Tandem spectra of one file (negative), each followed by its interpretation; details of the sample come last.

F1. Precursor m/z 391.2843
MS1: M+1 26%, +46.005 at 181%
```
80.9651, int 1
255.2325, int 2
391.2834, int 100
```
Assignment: Composition C24H39O4-; not identified further. RT 342 s. Collision energy 30.
Peak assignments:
- m/z 255.2325 C16H31O2-
- m/z 391.2834 C24H39O4- (precursor)

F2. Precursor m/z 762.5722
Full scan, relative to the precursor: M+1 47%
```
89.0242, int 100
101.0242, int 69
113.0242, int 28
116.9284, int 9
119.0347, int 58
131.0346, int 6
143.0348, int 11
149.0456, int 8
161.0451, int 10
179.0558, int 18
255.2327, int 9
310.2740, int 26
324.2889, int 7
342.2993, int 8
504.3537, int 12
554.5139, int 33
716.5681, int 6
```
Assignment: Composition C41H80NO11-; not identified further. RT 342 s. Collision energy 30.
Peak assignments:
- m/z 89.0242 C3H5O3-
- m/z 101.0242 C4H5O3-
- m/z 113.0242 C5H5O3-
- m/z 119.0347 C4H7O4-
- m/z 131.0346 C5H7O4-
- m/z 143.0348 C6H7O4-
- m/z 149.0456 C5H9O5-
- m/z 161.0451 C6H9O5-
- m/z 179.0558 C6H11O6-
- m/z 255.2327 C16H31O2-
- m/z 310.2740 C19H36NO2-
- m/z 504.3537 C26H50NO8-
- m/z 554.5139 C34H68NO4-
- m/z 716.5681 C40H78NO9-

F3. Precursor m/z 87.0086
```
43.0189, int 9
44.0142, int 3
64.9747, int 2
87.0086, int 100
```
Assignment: Composition C3H3O3-; not identified further. RT 345 s. Collision energy 30.
Peak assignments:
- m/z 43.0189 C2H3O-
- m/z 87.0086 C3H3O3- (precursor)

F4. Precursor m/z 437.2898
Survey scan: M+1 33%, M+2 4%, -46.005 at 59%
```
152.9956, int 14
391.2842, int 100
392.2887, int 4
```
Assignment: Composition C25H41O6-; not identified further. Class: Steroids and steroid derivatives. RT 342 s. Collision energy 30.
Peak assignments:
- m/z 391.2842 C24H39O4-

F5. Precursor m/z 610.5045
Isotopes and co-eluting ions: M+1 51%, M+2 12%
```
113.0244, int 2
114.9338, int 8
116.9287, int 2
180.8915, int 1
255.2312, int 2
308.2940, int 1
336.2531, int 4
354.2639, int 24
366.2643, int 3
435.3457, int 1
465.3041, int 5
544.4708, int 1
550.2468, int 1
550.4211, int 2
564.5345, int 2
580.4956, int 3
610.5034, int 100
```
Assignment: No annotation. RT 345 s. Collision energy 30.

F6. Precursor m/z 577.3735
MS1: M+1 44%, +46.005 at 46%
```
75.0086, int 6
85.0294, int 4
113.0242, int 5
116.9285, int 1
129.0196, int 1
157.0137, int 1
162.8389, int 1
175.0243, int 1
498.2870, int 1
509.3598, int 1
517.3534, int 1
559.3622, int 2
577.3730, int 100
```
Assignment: Composition C33H53O8-; not identified further. RT 338 s. Collision energy 30.
Peak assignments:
- m/z 75.0086 C2H3O3-
- m/z 85.0294 C4H5O2-
- m/z 113.0242 C5H5O3-
- m/z 129.0196 C5H5O4-
- m/z 157.0137 C6H5O5-
- m/z 175.0243 C6H7O6-
- m/z 517.3534 C31H49O6-
- m/z 559.3622 C33H51O7-
- m/z 577.3730 C33H53O8- (precursor)

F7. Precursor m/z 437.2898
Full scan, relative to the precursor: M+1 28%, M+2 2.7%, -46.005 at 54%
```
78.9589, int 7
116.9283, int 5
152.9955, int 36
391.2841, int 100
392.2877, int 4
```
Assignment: Composition C25H41O6-; not identified further. Another ion of the same compound would help confirm this. RT 346 s. Collision energy 30.
Peak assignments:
- m/z 391.2841 C24H39O4-

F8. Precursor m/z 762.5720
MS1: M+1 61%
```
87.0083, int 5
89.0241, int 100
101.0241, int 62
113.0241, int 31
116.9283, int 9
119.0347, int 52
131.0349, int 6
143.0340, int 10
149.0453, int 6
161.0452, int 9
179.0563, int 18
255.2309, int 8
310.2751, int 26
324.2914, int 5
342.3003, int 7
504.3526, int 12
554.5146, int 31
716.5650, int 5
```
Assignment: Composition C41H80NO11-; not identified further. RT 346 s. Collision energy 30.
Peak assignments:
- m/z 87.0083 C3H3O3-
- m/z 89.0241 C3H5O3-
- m/z 101.0241 C4H5O3-
- m/z 113.0241 C5H5O3-
- m/z 119.0347 C4H7O4-
- m/z 131.0349 C5H7O4-
- m/z 143.0340 C6H7O4-
- m/z 149.0453 C5H9O5-
- m/z 161.0452 C6H9O5-
- m/z 179.0563 C6H11O6-
- m/z 310.2751 C19H36NO2-
- m/z 342.3003 C20H40NO3-
- m/z 504.3526 C26H50NO8-
- m/z 554.5146 C34H68NO4-
- m/z 716.5650 C40H78NO9-

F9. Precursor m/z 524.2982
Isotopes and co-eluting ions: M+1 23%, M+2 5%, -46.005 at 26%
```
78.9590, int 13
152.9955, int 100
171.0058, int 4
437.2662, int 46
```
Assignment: Lipid LPS 18:0 (C24H48NO9P, [M-H]-), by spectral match. Compound class: lysophosphatidylserine. RT 346 s. Collision energy 30.
Peak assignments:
- m/z 78.9590 O3P-
- m/z 152.9955 C3H6O5P-
- m/z 171.0058 C3H8O6P-
- m/z 437.2662 C21H42O7P-

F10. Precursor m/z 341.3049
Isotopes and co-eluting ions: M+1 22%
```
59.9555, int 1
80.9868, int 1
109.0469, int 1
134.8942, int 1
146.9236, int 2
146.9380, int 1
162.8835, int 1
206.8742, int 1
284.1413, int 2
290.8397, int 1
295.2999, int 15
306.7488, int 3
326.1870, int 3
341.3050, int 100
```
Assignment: Composition C21H41O3-; not identified further. Class: Fatty Acyls. RT 344 s. Collision energy 30.
Peak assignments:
- m/z 295.2999 C20H39O-
- m/z 341.3050 C21H41O3- (precursor)

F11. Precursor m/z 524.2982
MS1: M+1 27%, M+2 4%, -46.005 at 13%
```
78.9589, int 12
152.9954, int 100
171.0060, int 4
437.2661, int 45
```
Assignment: Lipid LPS 18:0 (C24H48NO9P, [M-H]-), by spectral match. Belongs to lysophosphatidylserine. RT 341 s. Collision energy 30.
Peak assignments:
- m/z 78.9589 O3P-
- m/z 152.9954 C3H6O5P-
- m/z 171.0060 C3H8O6P-
- m/z 437.2661 C21H42O7P-

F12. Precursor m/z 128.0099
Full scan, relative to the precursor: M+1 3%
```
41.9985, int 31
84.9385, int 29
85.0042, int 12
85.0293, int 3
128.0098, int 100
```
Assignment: Composition C3H2N3O3-; not identified further. RT 343 s. Collision energy 30.
Peak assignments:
- m/z 41.9985 CNO-
- m/z 85.0042 C2HN2O2-
- m/z 128.0098 C3H2N3O3- (precursor)

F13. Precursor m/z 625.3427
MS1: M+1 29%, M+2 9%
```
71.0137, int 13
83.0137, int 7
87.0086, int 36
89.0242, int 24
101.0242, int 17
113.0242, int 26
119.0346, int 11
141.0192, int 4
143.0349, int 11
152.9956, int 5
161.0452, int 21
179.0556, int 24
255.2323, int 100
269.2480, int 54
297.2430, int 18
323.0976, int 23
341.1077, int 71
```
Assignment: Ion C29H53O14-, likely [M+HCOO]- of C28H52O12; structure open. RT 347 s. Collision energy 30.
Possible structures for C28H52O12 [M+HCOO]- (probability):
- 8% alpha,alpha'-Trehalose 6-palmitate, CCCCCCCCCCCCCCCC(=O)OCC1OC(OC2OC(CO)C(O)C(O)C2O)C(O)C(O)C1O
- 5% CCCCCCCCCCCCCCCC(=O)OC1C(O)C(CO)OC(OC2OC(CO)C(O)C(O)C2O)C1O
- 4% CCCCCCCCCCCCCCCC(=O)OC1C(CO)OC(OC2(CO)OC(CO)C(O)C2O)C(O)C1O
- 4% CCCCCCCCCCCCCCCC(=O)OCC1OC(CO)(OC2OC(CO)C(O)C(O)C2O)C(O)C1O
- 3% CCCCCCCCCCCCCCCC(=O)OC1C(O)C(CO)OC1(CO)OC1OC(CO)C(O)C(O)C1O
- 76% other
Peak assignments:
- m/z 71.0137 C3H3O2-
- m/z 83.0137 C4H3O2-
- m/z 87.0086 C3H3O3-
- m/z 89.0242 C3H5O3-
- m/z 101.0242 C4H5O3-
- m/z 113.0242 C5H5O3-
- m/z 119.0346 C4H7O4-
- m/z 141.0192 C6H5O4-
- m/z 143.0349 C6H7O4-
- m/z 161.0452 C6H9O5-
- m/z 179.0556 C6H11O6-
- m/z 255.2323 C16H31O2-
- m/z 269.2480 C17H33O2-
- m/z 297.2430 C18H33O3-
- m/z 323.0976 C12H19O10-
- m/z 341.1077 C12H21O11-

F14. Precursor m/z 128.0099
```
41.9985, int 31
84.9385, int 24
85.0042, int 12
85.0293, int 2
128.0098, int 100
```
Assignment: Composition C3H2N3O3-; not identified further. RT 338 s. Collision energy 30.
Peak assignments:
- m/z 41.9985 CNO-
- m/z 85.0042 C2HN2O2-
- m/z 128.0098 C3H2N3O3- (precursor)

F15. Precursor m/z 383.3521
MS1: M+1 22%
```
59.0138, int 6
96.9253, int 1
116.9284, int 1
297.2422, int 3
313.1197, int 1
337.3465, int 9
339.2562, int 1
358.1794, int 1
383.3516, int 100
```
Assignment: Composition C24H47O3-; not identified further. Class: Fatty Acyls. RT 345 s. Collision energy 30.
Peak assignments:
- m/z 59.0138 C2H3O2-
- m/z 297.2422 C18H33O3-
- m/z 337.3465 C23H45O-
- m/z 383.3516 C24H47O3- (precursor)

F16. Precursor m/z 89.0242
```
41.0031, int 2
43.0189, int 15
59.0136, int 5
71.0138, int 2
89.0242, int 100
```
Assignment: Composition C3H5O3-; not identified further. Possibly formed in the source. RT 340 s. Collision energy 30.
Peak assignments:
- m/z 41.0031 C2HO-
- m/z 43.0189 C2H3O-
- m/z 59.0136 C2H3O2-
- m/z 71.0138 C3H3O2-
- m/z 89.0242 C3H5O3- (precursor)

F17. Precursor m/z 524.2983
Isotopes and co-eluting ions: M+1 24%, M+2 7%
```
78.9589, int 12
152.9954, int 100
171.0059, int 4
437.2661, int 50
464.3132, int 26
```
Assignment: Lipid LPS 18:0 (C24H48NO9P, [M-H]-), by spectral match. Belongs to lysophosphatidylserine. RT 350 s. Collision energy 30.
Peak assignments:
- m/z 78.9589 O3P-
- m/z 152.9954 C3H6O5P-
- m/z 171.0059 C3H8O6P-
- m/z 437.2661 C21H42O7P-

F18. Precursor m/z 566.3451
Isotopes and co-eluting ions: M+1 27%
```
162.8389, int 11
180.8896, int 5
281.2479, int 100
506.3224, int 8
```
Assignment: LPC 18:1, C26H52NO7P, [M+HCOO]-; lysophosphatidylcholine by its class-specific fragments. RT 343 s. Collision energy 30.
Peak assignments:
- m/z 281.2479 C18H33O2-

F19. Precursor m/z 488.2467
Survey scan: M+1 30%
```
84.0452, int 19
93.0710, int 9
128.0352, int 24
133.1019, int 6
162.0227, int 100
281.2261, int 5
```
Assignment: Ion C27H38NO5S-, likely [M-H]- of C27H39NO5S; structure open. RT 339 s. Collision energy 30.
Possible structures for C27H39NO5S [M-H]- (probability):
- 15% CCC=CCC=CCC=CCC=CCC=CCC=CC(CC(=O)O)SCC(NC(C)=O)C(=O)O (in silico)
- 3% CCC=CCC=CCC=CCC=CCC=CC=CC(CCC(=O)O)SCC(NC(C)=O)C(=O)O (in silico)
- 82% other
Peak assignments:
- m/z 84.0452 C4H6NO-
- m/z 93.0710 C7H9-
- m/z 128.0352 C5H6NO3-
- m/z 133.1019 C10H13-
- m/z 162.0227 C5H8NO3S-
- m/z 281.2261 C21H29-

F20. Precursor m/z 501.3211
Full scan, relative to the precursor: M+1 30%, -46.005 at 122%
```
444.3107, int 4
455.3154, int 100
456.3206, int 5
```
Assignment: Composition C30H45O6-; not identified further. RT 346 s. Collision energy 30.
Peak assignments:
- m/z 455.3154 C29H43O4-

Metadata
Organism or sample type: Mus musculus
Acquired on: Thermo Orbitrap Exploris 120
Sample: time: 8 weeks; material: ileal contents; extract: 80% methanol-water; strain: C57BL/6J; treatment: sodium fluoride (gavage); dose: 12 mg/kg
Title: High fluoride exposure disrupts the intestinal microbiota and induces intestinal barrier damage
